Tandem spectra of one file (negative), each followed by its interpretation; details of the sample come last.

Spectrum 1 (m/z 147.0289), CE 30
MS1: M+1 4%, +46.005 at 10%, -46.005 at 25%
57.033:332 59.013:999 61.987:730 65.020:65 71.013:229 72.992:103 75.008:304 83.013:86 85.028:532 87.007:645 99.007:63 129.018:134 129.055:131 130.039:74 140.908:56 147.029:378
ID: Fragments: 87.007 C3H3O3-, 85.028 C4H5O2-, 75.008 C2H3O3-, 71.013 C3H3O2-, 59.013 C2H3O2-, 57.033 C3H5O-. Ion formula C5H7O5-; adduct and structure open. tR 507 s.

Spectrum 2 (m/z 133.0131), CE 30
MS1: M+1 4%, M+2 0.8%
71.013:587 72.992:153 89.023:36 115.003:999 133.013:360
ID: Fragments: 115.003 C4H3O4-, 72.992 C2HO3-, 71.013 C3H3O2-. Ion formula C4H5O5-; adduct and structure open. tR 512 s.

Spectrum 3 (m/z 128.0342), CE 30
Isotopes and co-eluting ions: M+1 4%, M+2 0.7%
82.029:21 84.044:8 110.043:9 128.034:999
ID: Assigned ions: 84.044 C4H6NO-, 82.029 C4H4NO-. Ion formula C5H6NO3-; adduct and structure open. tR 507 s.

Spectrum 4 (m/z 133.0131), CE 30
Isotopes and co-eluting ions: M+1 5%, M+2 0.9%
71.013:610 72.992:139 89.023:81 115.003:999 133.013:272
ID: Peaks explained: 115.003 C4H3O4-, 72.992 C2HO3-, 71.013 C3H3O2-. Ion formula C4H5O5-; adduct and structure open. tR 508 s.

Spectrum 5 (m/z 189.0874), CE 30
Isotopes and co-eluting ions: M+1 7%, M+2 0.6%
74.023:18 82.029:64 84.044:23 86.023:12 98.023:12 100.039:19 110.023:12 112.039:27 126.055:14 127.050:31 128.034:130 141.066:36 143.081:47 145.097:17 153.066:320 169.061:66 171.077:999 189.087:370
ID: Fragments: 171.077 C7H11N2O3-, 153.066 C7H9N2O2-, 128.034 C5H6NO3-. Ion formula C7H13N2O4-; adduct and structure open. Likely class: Carboxylic acids and derivatives. tR 507 s.

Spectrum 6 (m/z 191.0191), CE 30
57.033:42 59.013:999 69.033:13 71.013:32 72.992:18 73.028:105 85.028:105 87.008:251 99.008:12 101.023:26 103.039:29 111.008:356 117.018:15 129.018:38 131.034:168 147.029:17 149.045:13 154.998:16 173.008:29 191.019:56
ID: Assigned ions: 111.008 C5H3O3-, 87.008 C3H3O3-, 85.028 C4H5O2-, 73.028 C3H5O2-, 59.013 C2H3O2-, 57.033 C3H5O-. Ion C6H7O7-, likely [M-H]- of C6H8O7; structure open. tR 507 s.
Structure candidates for C6H8O7 [M-H]-, most likely first: Citric acid, O=C(O)CC(O)(CC(=O)O)C(=O)O, p=44%; Isocitric acid, O=C(O)CC(C(=O)O)C(O)C(=O)O, p=8%; 2,3,4,5-tetrahydroxy-6-oxohex-2-enoic acid, O=CC(O)C(O)C(O)=C(O)C(=O)O, p=7%; not listed, p=41%

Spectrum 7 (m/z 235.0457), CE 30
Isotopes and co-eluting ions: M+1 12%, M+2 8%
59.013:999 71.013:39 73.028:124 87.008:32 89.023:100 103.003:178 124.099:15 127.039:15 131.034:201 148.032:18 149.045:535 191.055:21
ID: Peaks explained: 149.045 C5H9O5-, 59.013 C2H3O2-. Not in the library, but it fragments like 4-[(E)-3-(3,4-dihydroxyphenyl)prop-2-enoyl]oxy-2,3-dihydroxy-2-methylbutanoic acid (CC(O)(C(=O)O)C(O)COC(=O)C=Cc1ccc(O)c(O)c1) offset by -76.0313 = -C6H4. 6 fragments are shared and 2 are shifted. So [M-H]- of C8H12O8. The link is tentative. tR 505 s.

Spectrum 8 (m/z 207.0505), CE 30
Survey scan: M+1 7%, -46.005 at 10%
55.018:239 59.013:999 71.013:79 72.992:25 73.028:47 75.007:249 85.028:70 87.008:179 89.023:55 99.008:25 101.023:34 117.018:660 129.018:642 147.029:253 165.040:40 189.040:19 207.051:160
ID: Fragment formulas: 117.018 C4H5O4-, 59.013 C2H3O2-. Ion formula C7H11O7-; adduct and structure open. tR 512 s.

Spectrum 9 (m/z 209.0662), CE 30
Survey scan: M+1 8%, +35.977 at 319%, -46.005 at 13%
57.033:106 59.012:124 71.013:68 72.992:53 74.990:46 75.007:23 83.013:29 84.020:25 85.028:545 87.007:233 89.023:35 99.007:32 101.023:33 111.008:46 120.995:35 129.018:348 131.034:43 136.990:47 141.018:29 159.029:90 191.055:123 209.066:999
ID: Fragment formulas: 191.055 C7H11O6-, 129.018 C5H5O4-, 87.007 C3H3O3-, 85.028 C4H5O2-, 59.012 C2H3O2-, 57.033 C3H5O-. Ion formula C7H13O7-; adduct and structure open. tR 511 s.

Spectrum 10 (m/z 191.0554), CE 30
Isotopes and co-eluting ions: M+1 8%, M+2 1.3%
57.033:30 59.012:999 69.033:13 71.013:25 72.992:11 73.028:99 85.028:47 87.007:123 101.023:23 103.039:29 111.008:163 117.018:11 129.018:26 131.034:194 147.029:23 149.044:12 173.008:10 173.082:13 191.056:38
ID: Main product ions: 131.034 C5H7O4-, 111.008 C5H3O3-, 87.007 C3H3O3-, 85.028 C4H5O2-, 73.028 C3H5O2-, 59.012 C2H3O2-. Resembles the [M-H]- spectrum of Rhamnose (CC1OC(O)C(O)C(O)C1O, m/z 163.0612); the precursor differs by +CO. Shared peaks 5, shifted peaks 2. So [M-H]- of C7H12O6. The link is tentative. tR 504 s.

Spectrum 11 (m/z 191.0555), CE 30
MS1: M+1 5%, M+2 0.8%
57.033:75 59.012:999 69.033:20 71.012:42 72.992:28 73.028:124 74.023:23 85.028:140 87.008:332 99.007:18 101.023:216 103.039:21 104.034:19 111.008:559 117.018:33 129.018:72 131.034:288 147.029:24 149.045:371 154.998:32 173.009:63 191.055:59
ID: Main product ions: 149.045 C5H9O5-, 131.034 C5H7O4-, 111.008 C5H3O3-, 101.023 C4H5O3-, 87.008 C3H3O3-, 59.012 C2H3O2-. Ion formula C7H11O6-; adduct and structure open. tR 511 s.

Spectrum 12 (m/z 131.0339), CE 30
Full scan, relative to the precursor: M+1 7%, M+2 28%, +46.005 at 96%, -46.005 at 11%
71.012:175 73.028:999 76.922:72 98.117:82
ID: Main product ions: 73.028 C3H5O2-, 71.012 C3H3O2-. Ion formula C5H7O4-; adduct and structure open. tR 504 s.

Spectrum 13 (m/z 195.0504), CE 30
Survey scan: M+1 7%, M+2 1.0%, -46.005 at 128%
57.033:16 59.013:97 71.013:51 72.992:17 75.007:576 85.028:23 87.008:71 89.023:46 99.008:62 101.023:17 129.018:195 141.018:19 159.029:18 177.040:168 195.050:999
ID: Main product ions: 129.018 C5H5O4-, 75.007 C2H3O3-. Level 3: C6H12O7 | [M-H]- | Gluconic acid or isomer | O=C(O)C(O)C(O)C(O)C(O)CO. Belongs to Organic oxygen compounds / Organooxygen compounds. tR 512 s.

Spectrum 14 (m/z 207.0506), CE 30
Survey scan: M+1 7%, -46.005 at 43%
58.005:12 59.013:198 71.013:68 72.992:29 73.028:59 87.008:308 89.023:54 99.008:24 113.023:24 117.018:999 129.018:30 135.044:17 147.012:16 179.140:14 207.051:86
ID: Fragment formulas: 117.018 C4H5O4-, 87.008 C3H3O3-, 71.013 C3H3O2-, 59.013 C2H3O2-. Ion formula C7H11O7-; adduct and structure open. tR 506 s.

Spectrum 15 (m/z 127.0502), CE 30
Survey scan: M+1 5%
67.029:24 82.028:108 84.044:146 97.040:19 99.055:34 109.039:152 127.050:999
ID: Main product ions: 109.039 C5H5N2O-, 84.044 C4H6NO-. Ion formula C5H7N2O2-; adduct and structure open. tR 511 s.

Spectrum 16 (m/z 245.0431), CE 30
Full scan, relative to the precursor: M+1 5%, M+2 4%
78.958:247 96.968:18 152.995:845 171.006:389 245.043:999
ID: Assigned ions: 171.006 C3H8O6P-, 152.995 C3H6O5P-, 78.958 O3P-. Ion formula C6H14O8P-; adduct and structure open. tR 507 s.

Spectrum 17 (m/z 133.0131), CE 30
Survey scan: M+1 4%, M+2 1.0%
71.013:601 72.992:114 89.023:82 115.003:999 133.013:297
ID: Fragment formulas: 115.003 C4H3O4-, 71.013 C3H3O2-. Ion formula C4H5O5-; adduct and structure open. tR 505 s.

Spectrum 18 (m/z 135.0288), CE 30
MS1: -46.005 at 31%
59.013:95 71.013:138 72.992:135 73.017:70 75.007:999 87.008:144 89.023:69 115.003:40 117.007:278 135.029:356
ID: Main product ions: 89.023 C3H5O3-, 87.008 C3H3O3-, 75.007 C2H3O3-, 72.992 C2HO3-, 71.013 C3H3O2-, 59.013 C2H3O2-. Formula C4H8O5, ion [M-H]-. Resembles Threonic acid (O=C(O)C(O)C(O)CO) but not peak for peak; possibly an isomer. tR 510 s.

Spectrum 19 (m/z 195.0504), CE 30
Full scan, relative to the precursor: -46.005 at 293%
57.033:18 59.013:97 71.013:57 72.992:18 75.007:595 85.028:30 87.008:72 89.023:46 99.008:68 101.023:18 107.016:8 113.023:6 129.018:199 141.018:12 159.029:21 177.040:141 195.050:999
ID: Assigned ions: 177.040 C6H9O6-, 129.018 C5H5O4-, 99.008 C4H3O3-, 87.008 C3H3O3-, 75.007 C2H3O3-, 59.013 C2H3O2-. [M-H]- of C6H12O7. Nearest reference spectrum Gluconic acid, OC(C(O)C(=O)O)C(O)C(O)CO; the fit is partial, so an isomer is as likely. Class: Organooxygen compounds. tR 509 s.

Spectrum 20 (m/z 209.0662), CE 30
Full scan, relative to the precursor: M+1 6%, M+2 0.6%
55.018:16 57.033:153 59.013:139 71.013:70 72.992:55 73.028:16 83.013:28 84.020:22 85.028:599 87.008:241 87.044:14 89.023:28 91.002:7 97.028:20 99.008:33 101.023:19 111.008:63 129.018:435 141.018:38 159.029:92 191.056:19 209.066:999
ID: Assigned ions: 129.018 C5H5O4-, 87.008 C3H3O3-, 85.028 C4H5O2-. Ion C7H13O7-, likely [M-H]- of C7H14O7; structure open. tR 505 s.
Structure candidates for C7H14O7 [M-H]-, most likely first: 2,4,5,6-tetrahydroxy-3-methoxyhexanoic acid, COC(C(O)C(=O)O)C(O)C(O)CO (in silico), p=12%; COC(CO)C(O)C(O)C(O)C(=O)O (in silico), p=3%; not listed, p=85%

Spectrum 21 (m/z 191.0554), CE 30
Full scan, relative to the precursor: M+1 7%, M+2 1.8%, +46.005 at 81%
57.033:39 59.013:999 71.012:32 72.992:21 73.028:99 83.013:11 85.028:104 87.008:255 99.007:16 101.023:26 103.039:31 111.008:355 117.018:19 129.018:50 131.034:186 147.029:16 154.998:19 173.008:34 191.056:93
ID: Main product ions: 111.008 C5H3O3-, 59.013 C2H3O2-. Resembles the [M-H]- spectrum of Rhamnose (CC1OC(O)C(O)C(O)C1O, m/z 163.0612); the precursor differs by +CO. (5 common, 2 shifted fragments) Likely C7H12O6, observed as [M-H]-. The formula is firmer than the structure. tR 507 s.

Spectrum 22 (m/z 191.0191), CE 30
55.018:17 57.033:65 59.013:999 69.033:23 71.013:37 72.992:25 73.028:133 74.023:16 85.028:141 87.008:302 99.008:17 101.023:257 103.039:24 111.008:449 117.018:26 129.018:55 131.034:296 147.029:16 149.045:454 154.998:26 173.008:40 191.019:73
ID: Fragment formulas: 111.008 C5H3O3-, 87.008 C3H3O3-, 59.013 C2H3O2-. Ion C6H7O7-, likely [M-H]- of C6H8O7; structure open. tR 511 s.
Structure candidates for C6H8O7 [M-H]-, most likely first: Citric acid, O=C(O)CC(O)(CC(=O)O)C(=O)O, p=43%; Isocitric acid, O=C(O)CC(C(=O)O)C(O)C(=O)O, p=8%; 2,3,4,5-tetrahydroxy-6-oxohex-2-enoic acid, O=CC(O)C(O)C(O)=C(O)C(=O)O, p=7%; not listed, p=42%

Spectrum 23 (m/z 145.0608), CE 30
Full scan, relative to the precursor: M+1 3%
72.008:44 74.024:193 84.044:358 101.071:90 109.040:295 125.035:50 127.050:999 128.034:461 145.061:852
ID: Losses: H3N (ammonia) to 128.034, H2O (water) to 127.050, H4O2 (two waters) to 109.040. Neutral formula C5H10N2O3 ([M-H]-); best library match Glutamine, SMILES N=C(O)CCC(N)C(=O)O. A positional isomer or stereoisomer could give the same spectrum. (Organic acids and derivatives > Carboxylic acids and derivatives). tR 506 s.

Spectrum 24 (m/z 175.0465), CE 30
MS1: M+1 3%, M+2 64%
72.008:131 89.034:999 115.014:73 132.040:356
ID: Main product ions: 132.040 C3H6N3O3-, 115.014 C3H3N2O3-, 89.034 C2H5N2O2-, 72.008 C2H2NO2-. Allantoic acid, NC(=O)NC(NC(N)=O)C(=O)O; C4H8N4O4, [M-H]-. No standard was run. Likely class: Carboxylic acids and derivatives. tR 511 s.
Structure candidates for C4H8N4O4 [M-H]-, most likely first: Allantoic acid, NC(=O)NC(NC(N)=O)C(=O)O, p=91%; not listed, p=9%

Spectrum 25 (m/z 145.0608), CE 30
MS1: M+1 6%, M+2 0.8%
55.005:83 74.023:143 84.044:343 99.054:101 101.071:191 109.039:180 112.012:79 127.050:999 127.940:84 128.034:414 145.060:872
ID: Glutamine, C5H10N2O3, [M-H]-, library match (level 2). SMILES N=C(O)CCC(N)C(=O)O. (Organic acids and derivatives > Carboxylic acids and derivatives). tR 513 s.

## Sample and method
Organism: Arabidopsis thaliana
MS platform: Thermo Q Exactive HF hybrid Orbitrap
Sample: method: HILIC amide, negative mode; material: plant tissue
Dataset: Arabidopsis Nit1 knockout metabolomics
